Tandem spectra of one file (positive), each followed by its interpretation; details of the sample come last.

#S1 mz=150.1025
60-100% at m/z 150.102 [C8H12N3+ precursor].
25-60% at m/z 109.076 [C6H9N2+ (loss of C2H3N)].
5-25% at m/z 67.029 [C3H3N2+ (loss of C5H9N)] 87.004 91.054 [C7H7+ (loss of CH5N3)] 110.060 110.084 123.091 [C7H11N2+ (loss of HCN)] 133.076 [C8H9N2+ (loss of NH3)].
0-5% at m/z 68.050 [C4H6N+ (loss of C4H6N2)] 83.060 [C4H7N2+ (loss of C4H5N)] 107.060 [C6H7N2+ (loss of C2H5N)] 108.055 [C5H6N3+ (loss of C3H6)] 108.067 110.071 [C5H8N3+ (loss of C3H4)] 113.963 131.975 134.071 [C7H8N3+ (loss of CH4)].
Which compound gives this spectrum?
Composition C8H12N3+; not identified further. Estimated probability 1.00. Observed at 186 s.

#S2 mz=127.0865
60-100% at m/z 59.061 [C2H7N2+ (loss of C4H4O)] 85.076 [C4H9N2+ (loss of C2H2O)] 127.086 [C6H11N2O+ precursor].
5-25% at m/z 58.066 [C3H8N+ (loss of C3H3NO)] 68.050 [C4H6N+ (loss of C2H5NO)] 69.034 [C4H5O+ (loss of C2H6N2)] 86.060 [C4H8NO+ (loss of C2H3N)] 99.092 [C5H11N2+ (loss of CO)] 109.076 [C6H9N2+ (loss of H2O)] 110.060 [C6H8NO+ (loss of NH3)] 111.092.
0-5% at m/z 70.065 [C4H8N+ (loss of C2H3NO)] 81.045 [C4H5N2+ (loss of C2H6O)] 82.065 [C5H8N+ (loss of CH3NO)] 84.081 [C5H10N+ (loss of HNCO)] 85.040 [C3H5N2O+ (loss of C3H6)] 86.097 97.076 [C5H9N2+ (loss of CH2O)].
What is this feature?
C6H11N2O+; most likely C6H10N2O as [M+H]+. No structure assigned. Estimated probability 0.88. Observed at 191 s.
Ranked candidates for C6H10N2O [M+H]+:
  10% 2,4-dimethyl-4,5-dihydro-1H-pyrimidin-6-one, CC1=NC(C)CC(=O)N1
  7% 2,5-dimethyl-4,5-dihydro-1H-pyrimidin-6-one, CC1=NCC(C)C(=O)N1
  83% not listed

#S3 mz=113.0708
60-100% at m/z 83.060 [C4H7N2+ (loss of CH2O)].
5-25% at m/z 54.034 [C3H4N+ (loss of C2H5NO)] 59.061 [C2H7N2+ (loss of C3H2O)] 71.061 [C3H7N2+ (loss of C2H2O)] 113.071 [C5H9N2O+ precursor].
0-5% at m/z 95.060 [C5H7N2+ (loss of H2O)].
Which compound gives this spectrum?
Composition C5H9N2O+; not identified further. Estimated probability 1.00. Observed at 196 s.
Ranked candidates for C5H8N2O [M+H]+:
  12% 2H-pyrimidin-1-ylmethanol, OCN1C=CC=NC1
  3% N#CCCN1COC1 (in silico)
  85% not listed

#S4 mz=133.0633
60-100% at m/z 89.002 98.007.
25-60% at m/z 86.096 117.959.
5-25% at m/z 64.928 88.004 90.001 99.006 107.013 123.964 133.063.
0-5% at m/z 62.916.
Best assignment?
No confident match or formula. Observed at 197 s.

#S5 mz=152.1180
60-100% at m/z 152.118 [C8H14N3+ precursor].
25-60% at m/z 88.004 97.010 110.071 [C5H8N3+ (loss of C3H6)] 111.067 111.079.
5-25% at m/z 59.061 [C2H7N2+ (loss of C6H7N)] 70.066 [C4H8N+ (loss of C4H6N2)] 83.060 [C4H7N2+ (loss of C4H7N)] 89.002 95.060 [C5H7N2+ (loss of C3H7N)] 111.020 111.091 [C6H11N2+ (loss of C2H3N)] 112.019 122.071 [C6H8N3+ (loss of C2H6)] 124.087 [C6H10N3+ (loss of C2H4)] 135.091 [C8H11N2+ (loss of NH3)].
Which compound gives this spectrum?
Composition C8H14N3+; not identified further. This ion alone may not settle the call. Estimated probability 0.98. Observed at 201 s.

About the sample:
MS platform: Q Exactive
This injection: run type: blank; method: C18 reversed-phase, positive mode, Q Exactive
Title: SEED - - part 1 Jan 2018
